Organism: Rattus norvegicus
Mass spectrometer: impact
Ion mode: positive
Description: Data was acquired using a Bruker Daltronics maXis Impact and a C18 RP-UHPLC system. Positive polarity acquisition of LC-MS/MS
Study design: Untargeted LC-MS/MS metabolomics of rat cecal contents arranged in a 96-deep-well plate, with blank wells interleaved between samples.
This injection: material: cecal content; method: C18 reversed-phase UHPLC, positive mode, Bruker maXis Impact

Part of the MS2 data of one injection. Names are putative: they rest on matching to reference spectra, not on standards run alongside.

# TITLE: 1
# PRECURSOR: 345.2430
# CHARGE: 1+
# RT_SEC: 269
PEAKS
107.0876; 45
133.1020; 47 = C10H13+
143.0840; 52
145.1017; 53 = C11H13+
147.1182; 44
159.1178; 65 = C12H15+ (C10H18O3 lost)
253.1974; 43
283.2092; 72
295.2069; 100 = C21H27O+ (CH6O2 lost)
301.2176; 46 = C20H29O2+ (C2H4O lost)
Result: Composition C22H33O3+; not identified further. (p = 1.00)

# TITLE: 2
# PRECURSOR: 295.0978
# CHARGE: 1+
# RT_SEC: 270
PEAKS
120.0804; 15
173.0608; 17 = C11H9O2+ (C7H6O2 lost)
221.0964; 17 = C16H13O+ (C2H2O3 lost)
225.0922; 37 = C15H13O2+ (C3H2O2 lost)
249.0918; 38 = C17H13O2+ (CH2O2 lost)
250.0986; 13 = C17H14O2+•
267.1033; 100 = C17H15O3+ (CO lost)
268.1055; 16
277.0884; 14
295.0988; 28 = precursor
Result: The ion is best explained as C18H15O4+.

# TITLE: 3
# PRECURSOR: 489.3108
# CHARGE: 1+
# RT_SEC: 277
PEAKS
86.0964; 41 = C5H12N+
116.0703; 19 = C5H10NO2+
120.0811; 54 = C8H10N+
121.0841; 14
229.1548; 45 = C11H21N2O3+
233.1656; 100 = C14H21N2O+
234.1662; 16
261.1627; 54
263.1393; 18 = C14H19N2O3+
487.3507; 21
Result: Ion C26H41N4O5+, likely [M+H]+ of C26H40N4O5; structure open. Class: Polypeptides. (p = 0.94)

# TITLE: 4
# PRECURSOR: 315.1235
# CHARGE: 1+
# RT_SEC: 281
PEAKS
105.0710; 13 = C8H9+
107.0487; 57 = C7H7O+
123.0442; 45 = C7H7O2+ (C11H12O3 lost)
133.0649; 100 = C9H9O+ (C9H10O4 lost)
145.0651; 38 = C10H9O+ (C8H10O4 lost)
147.0773; 8
159.0812; 11 = C11H11O+ (C7H8O4 lost)
161.0651; 9
165.0565; 10
225.0918; 8 = C15H13O2+ (C3H6O3 lost)
Result: Ion C18H19O5+, likely [M+H]+ of C18H18O5; structure open. Class: Furanoid lignans. (p = 0.90).
Ranked candidates for C18H18O5 [M+H]+: 5-Hydroxyenterolactone, O=C1OCC(Cc2cccc(O)c2)C1Cc1cc(O)cc(O)c1 21% | 4'-Hydroxyenterolactone, O=C1OCC(Cc2ccc(O)c(O)c2)C1Cc1cccc(O)c1 10% | 4-Hydroxyenterolactone, O=C1OCC(Cc2cccc(O)c2)C1Cc1ccc(O)c(O)c1 8% | 2-Hydroxyenterolactone, O=C1OCC(Cc2cccc(O)c2)C1Cc1cccc(O)c1O 4% | 6-Hydroxyenterolactone, O=C1OCC(Cc2cccc(O)c2)C1Cc1cc(O)ccc1O 4% | not listed 53%

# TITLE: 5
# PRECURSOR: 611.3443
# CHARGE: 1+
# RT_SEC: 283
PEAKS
86.0967; 7 = C5H12N+
343.1674; 20 = C19H23N2O4+
344.1750; 27 = C22H22N3O+
466.2306; 8
468.2498; 100 = C26H34N3O5+ (C7H13NO2 lost)
469.2529; 29
470.2563; 6
593.3339; 56 = C33H45N4O6+ (H2O lost)
594.3381; 15
611.3517; 10 = precursor
Result: Ion C33H47N4O7+, likely [M+H]+ of C33H46N4O7; structure open. Class: Tetrapyrroles and derivatives. (p = 0.96).
Ranked candidates for C33H46N4O7 [M+H]+: CCC1C(C=C2NC(Cc3[nH]c(CC4NC(=O)C(C(C)O)=C4C)c(C)c3CCC(=O)O)=C(CCC(=O)O)C2C)NC(=O)C1C 6% | CC=C1C(O)NC(Cc2[nH]c(C=c3[nH]c(=C(O)C4NC(=O)C(C)C4CC)c(C)c3CCC(=O)O)c(CCC(=O)O)c2C)C1C 6% | not listed 88%

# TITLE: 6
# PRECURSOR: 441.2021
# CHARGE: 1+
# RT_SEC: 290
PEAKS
114.0912; 5
115.0855; 4
117.0321; 4
145.0285; 27 = C9H5O2+
157.1010; 4
177.0554; 100 = C10H9O3+
178.0605; 11
248.1358; 3
255.1741; 5
265.1561; 8 = C14H21N2O3+ (C10H8O3 lost)
Result: Level 3: C24H28N2O6 | [M+H]+ | Diferuloyl putrescine or isomer | COc1cc(C=CC(=O)NCCCCNC(=O)C=Cc2ccc(O)c(OC)c2)ccc1O. (Phenols)

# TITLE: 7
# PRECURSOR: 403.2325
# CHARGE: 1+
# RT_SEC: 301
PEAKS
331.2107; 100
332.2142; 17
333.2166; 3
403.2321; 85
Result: Ion C18H36NaO8+, likely [M+Na]+ of C18H36O8; structure open. (p = 0.96).
Ranked candidates for C18H36O8 [M+Na]+: CCC(C)COCCOCCOCCOCCOCCOCCC(=O)O 24% | CC(O)COC(C)COC(C)COC(C)COC(C)COCCC(=O)O 23% | CCCCCOCCOCCOCCOCCOCCOCCC(=O)O 4% | not listed 49%

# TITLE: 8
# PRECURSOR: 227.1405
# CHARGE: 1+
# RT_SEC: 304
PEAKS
68.9982; 5 = C3HO2+ (C8H18N2O lost)
69.0343; 2
86.0607; 5 = C4H8NO+ (C7H11NO2 lost)
97.0287; 100 = C5H5O2+ (C6H14N2O lost)
98.0318; 5
114.0554; 30 = C5H8NO2+ (C6H11NO lost)
129.0667; 13 = C5H9N2O2+ (C6H10O lost)
132.0666; 2
157.0618; 98 = C6H9N2O3+ (C5H10 lost)
158.0641; 5
Result: Ion C11H19N2O3+, likely [M+H]+ of C11H18N2O3; structure open. Class: Azolidines. (p = 1.00).
Ranked candidates for C11H18N2O3 [M+H]+: pentobarbital, CCCC(C)C1(CC)C(=O)NC(=O)NC1=O 30% | 5-ethyl-5-pentan-3-yl-1,3-diazinane-2,4,6-trione, CCC(CC)C1(CC)C(=O)NC(=O)NC1=O 6% | Amobarbital, CCC1(CCC(C)C)C(=O)N=C(O)NC1=O 6% | 5-ethyl-1-pentan-2-yl-1,3-diazinane-2,4,6-trione, CCCC(C)N1C(=O)NC(=O)C(CC)C1=O 5% | not listed 53%

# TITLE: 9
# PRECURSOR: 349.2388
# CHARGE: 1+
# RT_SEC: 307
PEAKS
107.0855; 46 = C8H11+
133.1014; 58 = C10H13+
145.1019; 57 = C11H13+
147.1176; 79 = C11H15+
157.1026; 39 = C12H13+ (C9H20O4 lost)
159.1174; 55 = C12H15+ (C9H18O4 lost)
253.1963; 43 = C19H25+ (C2H8O4 lost)
271.2068; 59 = C19H27O+ (C2H6O3 lost)
289.2171; 100 = C19H29O2+ (C2H4O2 lost)
313.2173; 56 = C21H29O2+ (2 H2O lost)
Result: Composition C21H33O4+; not identified further. Class: Steroids and steroid derivatives. (p = 1.00)

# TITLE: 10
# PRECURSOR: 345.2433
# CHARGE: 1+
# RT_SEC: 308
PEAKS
107.0854; 45 = C8H11+
133.1020; 64 = C10H13+
145.1025; 56 = C11H13+
147.1170; 59 = C11H15+ (C11H18O3 lost)
159.1178; 100 = C12H15+ (C10H18O3 lost)
161.1331; 47 = C12H17+ (C10H16O3 lost)
173.1334; 45 = C13H17+ (C9H16O3 lost)
253.1970; 72 = C19H25+ (C3H8O3 lost)
271.2069; 46 = C19H27O+ (C3H6O2 lost)
327.2314; 52 = C22H31O2+ (H2O lost)
Result: Composition C22H33O3+; not identified further. (p = 1.00)

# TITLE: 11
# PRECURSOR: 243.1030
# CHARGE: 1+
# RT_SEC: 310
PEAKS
95.0499; 12 = C6H7O+ (*c1ccc(O)cc1)
105.0697; 61 = C8H9+ (C7H6O3 lost)
106.0744; 6
107.0498; 49 = C7H7O+ hydroxybenzyl
108.0546; 7
115.0506; 10
123.0443; 51 = C7H7O2+ (C8H8O lost)
124.0495; 7
133.0647; 100 = C9H9O+ (C6H6O2 lost)
134.0685; 11
Result: [M+H]+, C15H14O3, Oc1ccc(C2COc3cc(O)ccc3C2)cc1, Equol [level 2]. Compound class: Phenylpropanoids and polyketides / Isoflavonoids.

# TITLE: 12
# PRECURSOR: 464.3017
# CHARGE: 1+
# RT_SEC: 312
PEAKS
157.1013; 26 = C12H13+
159.1172; 28 = C12H15+
197.1333; 29 = C15H17+
209.1339; 32 = C16H17+
253.1974; 28
307.2436; 78 = C23H31+ (C3H11NO6 lost)
308.2464; 34
325.2539; 62 = C23H33O+ (C3H9NO5 lost)
335.2376; 100 = C24H31O+ (C2H11NO5 lost)
353.2487; 70 = C24H33O2+ (C2H9NO4 lost)
Result: Ion C26H42NO6+, likely [M+H]+ of C26H41NO6; structure open. Class: Steroids and steroid derivatives. (p = 0.94).
Ranked candidates for C26H41NO6 [M+H]+: CC(=CCC(=O)NCC(=O)O)C1CCC2C3C(O)C(O)C4CC(O)CCC4(C)C3CCC12C (in silico) 11% | not listed 89%
